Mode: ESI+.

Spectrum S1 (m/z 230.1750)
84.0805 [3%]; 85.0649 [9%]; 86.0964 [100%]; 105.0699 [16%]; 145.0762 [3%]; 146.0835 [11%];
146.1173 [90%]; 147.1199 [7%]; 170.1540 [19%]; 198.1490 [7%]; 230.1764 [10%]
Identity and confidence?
Likely formula C12H23NO3 ([M+H]+, ion C12H24NO3+). Confidence 0.99. RT = 8.1 min.
Fragment ions: 230.1764: C12H24NO3+ (precursor); 198.1490: C11H20NO2+ (CH4O lost); 170.1540: C10H20NO+ (C2H4O2 lost); 146.1173: C7H16NO2+ (C5H8O lost); 105.0699: C8H9+ (C4H15NO3 lost); 86.0964: C5H12N+ (C7H12O3 lost); 85.0649: C5H9O+ (C7H15NO2 lost)
Chance of each structure for C12H23NO3 [M+H]+: methyl 4-methyl-2-(pentanoylamino)pentanoate, CCCCC(=O)NC(CC(C)C)C(=O)OC: 0.10; something else: 0.90

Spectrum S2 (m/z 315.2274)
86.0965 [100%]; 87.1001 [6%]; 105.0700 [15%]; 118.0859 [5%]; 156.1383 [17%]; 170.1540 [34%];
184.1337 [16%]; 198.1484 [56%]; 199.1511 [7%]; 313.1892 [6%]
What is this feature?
Likely formula C16H30N2O4 ([M+H]+, ion C16H31N2O4+). Confidence 1.00. RT = 8.1 min.
Fragment ions: 198.1484: C11H20NO2+ (C5H11NO2 lost); 184.1337: C10H18NO2+ (C6H13NO2 lost); 170.1540: C10H20NO+ (C6H11NO3 lost); 156.1383: C9H18NO+ (C7H13NO3 lost); 118.0859: C5H12NO2+ (C11H19NO2 lost); 105.0700: C8H9+; 86.0965: C5H12N+

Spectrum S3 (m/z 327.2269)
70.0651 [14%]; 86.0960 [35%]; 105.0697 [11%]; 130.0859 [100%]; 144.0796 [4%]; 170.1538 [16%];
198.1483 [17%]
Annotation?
Likely formula C17H30N2O4 ([M+H]+, ion C17H31N2O4+). Confidence 0.99. RT = 8.2 min.
Fragment ions: 198.1483: C11H20NO2+ (C6H11NO2 lost); 170.1538: C10H20NO+ (C7H11NO3 lost); 130.0859: C6H12NO2+ (C11H19NO2 lost); 105.0697: C8H9+; 86.0960: C5H12N+; 70.0651: C4H8N+

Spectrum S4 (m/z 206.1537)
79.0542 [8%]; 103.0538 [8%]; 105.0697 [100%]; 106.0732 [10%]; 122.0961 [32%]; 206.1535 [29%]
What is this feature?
Likely formula C13H19NO ([M+H]+, ion C13H20NO+). Confidence 0.99. RT = 8.2 min.
Fragment ions: 206.1535: C13H20NO+ (precursor); 122.0961: C8H12N+ (C5H8O lost); 105.0697: C8H9+ (C5H11NO lost); 103.0538: C8H7+ (C5H13NO lost); 79.0542: C6H7+ (C7H13NO lost)
Chance of each structure for C13H19NO [M+H]+: 3-methyl-n-(2-phenylethyl)butanamide, CC(C)CC(=O)NCCc1ccccc1: 0.14; N-(2-phenylethyl)pentanamide, CCCCC(=O)NCCc1ccccc1: 0.07; 2-Methylbutyric acid 2-phenylethylamide, CCC(C)C(=O)NCCc1ccccc1: 0.06; something else: 0.73

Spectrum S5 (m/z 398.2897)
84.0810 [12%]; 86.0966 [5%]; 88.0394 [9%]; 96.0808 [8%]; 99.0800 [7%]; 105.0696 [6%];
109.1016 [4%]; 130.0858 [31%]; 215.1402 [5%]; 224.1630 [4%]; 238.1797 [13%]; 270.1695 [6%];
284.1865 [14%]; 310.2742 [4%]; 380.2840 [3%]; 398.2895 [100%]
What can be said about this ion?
The ion is C22H40NO5+. Confidence 0.92. RT = 8.1 min.
Fragment ions: 398.2895: C22H40NO5+ (precursor); 310.2742: C19H36NO2+ (C3H4O3 lost); 284.1865: C15H26NO4+ (C7H14O lost); 270.1695: C14H24NO4+ (C8H16O lost); 238.1797: C14H24NO2+ (C8H16O3 lost); 130.0858: C6H12NO2+; 109.1016: C8H13+; 105.0696: C8H9+; 99.0800: C6H11O+; 96.0808: C6H10N+; 88.0394: C3H6NO2+; 86.0966: C5H12N+; 84.0810: C5H10N+

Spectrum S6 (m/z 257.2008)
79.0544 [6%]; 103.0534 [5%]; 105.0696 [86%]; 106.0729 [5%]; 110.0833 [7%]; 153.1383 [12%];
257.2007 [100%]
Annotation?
The ion is C17H25N2+. Confidence 0.99. RT = 8.0 min.
Fragment ions: 257.2007: C17H25N2+ (precursor); 153.1383: C9H17N2+ (C8H8 lost); 105.0696: C8H9+ (C9H16N2 lost); 103.0534: C8H7+ (C9H18N2 lost); 79.0544: C6H7+ (C11H18N2 lost)

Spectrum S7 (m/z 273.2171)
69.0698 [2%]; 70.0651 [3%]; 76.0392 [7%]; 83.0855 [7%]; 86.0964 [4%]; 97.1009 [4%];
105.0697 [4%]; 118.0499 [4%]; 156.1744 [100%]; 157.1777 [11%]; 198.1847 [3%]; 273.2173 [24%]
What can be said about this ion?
Likely formula C14H28N2O3 ([M+H]+, ion C14H29N2O3+). Class: Carboxylic acids and derivatives. Confidence 0.99. RT = 7.9 min.
Fragment ions: 156.1744: C10H22N+ (C4H7NO3 lost); 105.0697: C8H9+ (C6H20N2O3 lost); 83.0855: C6H11+ (C8H18N2O3 lost); 76.0392: C2H6NO2+ (C12H23NO lost)
Chance of each structure for C14H28N2O3 [M+H]+: CCCCCCCCCC(N)CC(=O)NCC(=O)O (in silico): 0.21; something else: 0.79

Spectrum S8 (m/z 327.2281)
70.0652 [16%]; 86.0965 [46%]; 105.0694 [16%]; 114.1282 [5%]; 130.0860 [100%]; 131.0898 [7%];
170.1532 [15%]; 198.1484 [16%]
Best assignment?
Likely formula C17H30N2O4 ([M+H]+, ion C17H31N2O4+). Confidence 0.99. RT = 8.3 min.
Fragment ions: 198.1484: C11H20NO2+ (C6H11NO2 lost); 170.1532: C10H20NO+ (C7H11NO3 lost); 130.0860: C6H12NO2+ (C11H19NO2 lost); 114.1282: C7H16N+; 105.0694: C8H9+; 86.0965: C5H12N+; 70.0652: C4H8N+

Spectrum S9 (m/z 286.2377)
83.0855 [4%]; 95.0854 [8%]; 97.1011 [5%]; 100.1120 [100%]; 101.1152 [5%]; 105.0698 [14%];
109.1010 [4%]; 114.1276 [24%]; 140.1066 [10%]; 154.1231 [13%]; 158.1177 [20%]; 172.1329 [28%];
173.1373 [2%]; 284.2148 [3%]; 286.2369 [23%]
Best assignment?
Likely formula C16H31NO3 ([M+H]+, ion C16H32NO3+). Confidence 0.72. RT = 7.9 min.
Fragment ions: 286.2369: C16H32NO3+ (precursor); 172.1329: C9H18NO2+ (C7H14O lost); 158.1177: C8H16NO2+ (C8H16O lost); 154.1231: C9H16NO+ (C7H16O2 lost); 140.1066: C8H14NO+ (C8H18O2 lost); 114.1276: C7H16N+ (C9H16O3 lost); 109.1010: C8H13+ (C8H19NO3 lost); 105.0698: C8H9+ (C8H23NO3 lost); 100.1120: C6H14N+ (C10H18O3 lost); 97.1011: C7H13+ (C9H19NO3 lost); 95.0854: C7H11+ (C9H21NO3 lost); 83.0855: C6H11+

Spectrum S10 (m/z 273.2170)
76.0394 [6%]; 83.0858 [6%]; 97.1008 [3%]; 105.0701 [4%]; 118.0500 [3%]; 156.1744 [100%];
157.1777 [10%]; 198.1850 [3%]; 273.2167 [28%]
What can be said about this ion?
The ion is C14H29N2O3+. Confidence 0.99. RT = 8.0 min.
Fragment ions: 273.2167: C14H29N2O3+ (precursor); 156.1744: C10H22N+ (C4H7NO3 lost); 83.0858: C6H11+ (C8H18N2O3 lost); 76.0394: C2H6NO2+ (C12H23NO lost)

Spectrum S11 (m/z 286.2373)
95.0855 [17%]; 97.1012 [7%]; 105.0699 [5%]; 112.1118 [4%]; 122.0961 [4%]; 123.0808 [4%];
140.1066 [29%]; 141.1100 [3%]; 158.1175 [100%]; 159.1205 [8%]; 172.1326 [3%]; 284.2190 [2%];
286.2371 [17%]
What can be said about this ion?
Likely formula C16H31NO3 ([M+H]+, ion C16H32NO3+). Confidence 0.75. RT = 8.2 min.
Fragment ions: 286.2371: C16H32NO3+ (precursor); 158.1175: C8H16NO2+ (C8H16O lost); 140.1066: C8H14NO+ (C8H18O2 lost); 112.1118: C7H14N+ (C9H18O3 lost); 105.0699: C8H9+ (C8H23NO3 lost); 97.1012: C7H13+ (C9H19NO3 lost); 95.0855: C7H11+ (C9H21NO3 lost)

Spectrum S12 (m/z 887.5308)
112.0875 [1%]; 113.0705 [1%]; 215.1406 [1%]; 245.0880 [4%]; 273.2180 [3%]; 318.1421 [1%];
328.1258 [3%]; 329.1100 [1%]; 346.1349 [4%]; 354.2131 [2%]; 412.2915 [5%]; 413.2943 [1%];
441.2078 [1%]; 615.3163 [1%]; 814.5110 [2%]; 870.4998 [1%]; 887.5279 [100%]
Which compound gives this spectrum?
Not annotated. RT = 8.3 min

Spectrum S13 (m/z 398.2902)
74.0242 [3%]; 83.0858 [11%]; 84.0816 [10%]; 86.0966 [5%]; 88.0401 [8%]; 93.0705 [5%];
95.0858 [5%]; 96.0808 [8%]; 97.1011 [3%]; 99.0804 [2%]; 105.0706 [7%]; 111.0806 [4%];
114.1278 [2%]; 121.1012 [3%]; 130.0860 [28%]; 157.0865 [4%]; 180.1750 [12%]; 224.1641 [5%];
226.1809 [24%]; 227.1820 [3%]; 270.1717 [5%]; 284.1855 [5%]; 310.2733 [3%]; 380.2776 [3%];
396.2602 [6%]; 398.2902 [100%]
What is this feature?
Ion formula probably C22H40NO5+. Confidence 0.77. RT = 8.1 min.
Fragment ions: 398.2902: C22H40NO5+ (precursor); 380.2776: C22H38NO4+ (H2O lost); 310.2733: C19H36NO2+ (C3H4O3 lost); 284.1855: C15H26NO4+ (C7H14O lost); 226.1809: C13H24NO2+ (C9H16O3 lost); 224.1641: C13H22NO2+ (C9H18O3 lost); 180.1750: C12H22N+; 157.0865: C8H13O3+; 130.0860: C6H12NO2+; 121.1012: C9H13+; 114.1278: C7H16N+; 111.0806: C7H11O+; 105.0706: C8H9+; 99.0804: C6H11O+; 97.1011: C7H13+; 96.0808: C6H10N+; 95.0858: C7H11+; 93.0705: C7H9+; 88.0401: C3H6NO2+; 86.0966: C5H12N+; 84.0816: C5H10N+; 83.0858: C6H11+; 74.0242: C2H4NO2+

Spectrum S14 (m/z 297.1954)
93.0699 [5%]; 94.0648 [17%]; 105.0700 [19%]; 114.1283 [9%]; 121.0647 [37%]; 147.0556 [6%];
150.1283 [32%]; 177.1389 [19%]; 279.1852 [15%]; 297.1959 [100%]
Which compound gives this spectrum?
Likely formula C19H24N2O ([M+H]+, ion C19H25N2O+). Confidence 0.88. RT = 8.2 min.
Fragment ions: 297.1959: C19H25N2O+ (precursor); 279.1852: C19H23N2+ (H2O lost); 177.1389: C11H17N2+ (C8H8O lost); 150.1283: C10H16N+ (C9H9NO lost); 147.0556: C8H7N2O+ (C11H18 lost); 121.0647: C8H9O+ (C11H16N2 lost); 114.1283: C7H16N+ (C12H9NO lost); 105.0700: C8H9+ (C11H16N2O lost); 94.0648: C6H8N+; 93.0699: C7H9+

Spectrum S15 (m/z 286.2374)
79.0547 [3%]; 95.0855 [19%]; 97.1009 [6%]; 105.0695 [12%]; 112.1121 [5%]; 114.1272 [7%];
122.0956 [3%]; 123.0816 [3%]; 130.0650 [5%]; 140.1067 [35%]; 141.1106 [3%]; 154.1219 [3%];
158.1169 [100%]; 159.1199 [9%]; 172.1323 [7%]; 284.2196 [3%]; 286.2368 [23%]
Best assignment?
Likely formula C16H31NO3 ([M+H]+, ion C16H32NO3+). Confidence 0.74. RT = 8.2 min.
Fragment ions: 286.2368: C16H32NO3+ (precursor); 172.1323: C9H18NO2+ (C7H14O lost); 158.1169: C8H16NO2+ (C8H16O lost); 140.1067: C8H14NO+ (C8H18O2 lost); 114.1272: C7H16N+ (C9H16O3 lost); 112.1121: C7H14N+ (C9H18O3 lost); 105.0695: C8H9+ (C8H23NO3 lost); 97.1009: C7H13+ (C9H19NO3 lost); 95.0855: C7H11+ (C9H21NO3 lost)

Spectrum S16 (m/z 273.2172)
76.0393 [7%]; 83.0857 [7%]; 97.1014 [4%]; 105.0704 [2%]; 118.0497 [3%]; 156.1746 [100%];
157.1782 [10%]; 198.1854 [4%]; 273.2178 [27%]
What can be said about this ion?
The ion is C14H29N2O3+. Confidence 0.99. RT = 8.0 min.
Fragment ions: 273.2178: C14H29N2O3+ (precursor); 156.1746: C10H22N+ (C4H7NO3 lost); 83.0857: C6H11+ (C8H18N2O3 lost); 76.0393: C2H6NO2+ (C12H23NO lost)

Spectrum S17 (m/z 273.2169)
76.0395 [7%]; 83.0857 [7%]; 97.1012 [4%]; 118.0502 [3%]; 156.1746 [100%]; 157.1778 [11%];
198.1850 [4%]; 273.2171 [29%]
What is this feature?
The ion is C14H29N2O3+. Class: Carboxylic acids and derivatives. Confidence 0.99. RT = 8.1 min.
Fragment ions: 273.2171: C14H29N2O3+ (precursor); 156.1746: C10H22N+ (C4H7NO3 lost); 97.1012: C7H13+ (C7H16N2O3 lost); 83.0857: C6H11+ (C8H18N2O3 lost); 76.0395: C2H6NO2+ (C12H23NO lost)

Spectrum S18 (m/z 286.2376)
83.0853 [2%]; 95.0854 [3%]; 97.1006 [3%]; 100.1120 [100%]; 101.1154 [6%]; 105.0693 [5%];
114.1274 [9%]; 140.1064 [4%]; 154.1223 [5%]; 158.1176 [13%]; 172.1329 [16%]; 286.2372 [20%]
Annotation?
Likely formula C16H31NO3 ([M+H]+, ion C16H32NO3+). Confidence 0.71. RT = 7.9 min.
Fragment ions: 286.2372: C16H32NO3+ (precursor); 172.1329: C9H18NO2+ (C7H14O lost); 158.1176: C8H16NO2+ (C8H16O lost); 154.1223: C9H16NO+ (C7H16O2 lost); 140.1064: C8H14NO+ (C8H18O2 lost); 114.1274: C7H16N+ (C9H16O3 lost); 105.0693: C8H9+ (C8H23NO3 lost); 100.1120: C6H14N+ (C10H18O3 lost)

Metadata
Organism or sample type: Pseudoalteromonas
Instrument: impact II
Study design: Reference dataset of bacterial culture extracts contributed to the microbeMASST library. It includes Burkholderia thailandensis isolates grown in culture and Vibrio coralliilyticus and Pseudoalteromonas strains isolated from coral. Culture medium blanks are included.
Preparation in this study: Ethyl acetate extraction of cultures (solid phase extraction C18 for Burkholderia); reverse phase C18 LC-MS on a Bruker impact II, positive electrospray; sulfadimethoxine internal standard.
Run details: material: bacterial culture from coral isolate; extract: dried (lyophilized) material
Keywords: microbeMAAST, Burkholderia, Virbrio
MassIVE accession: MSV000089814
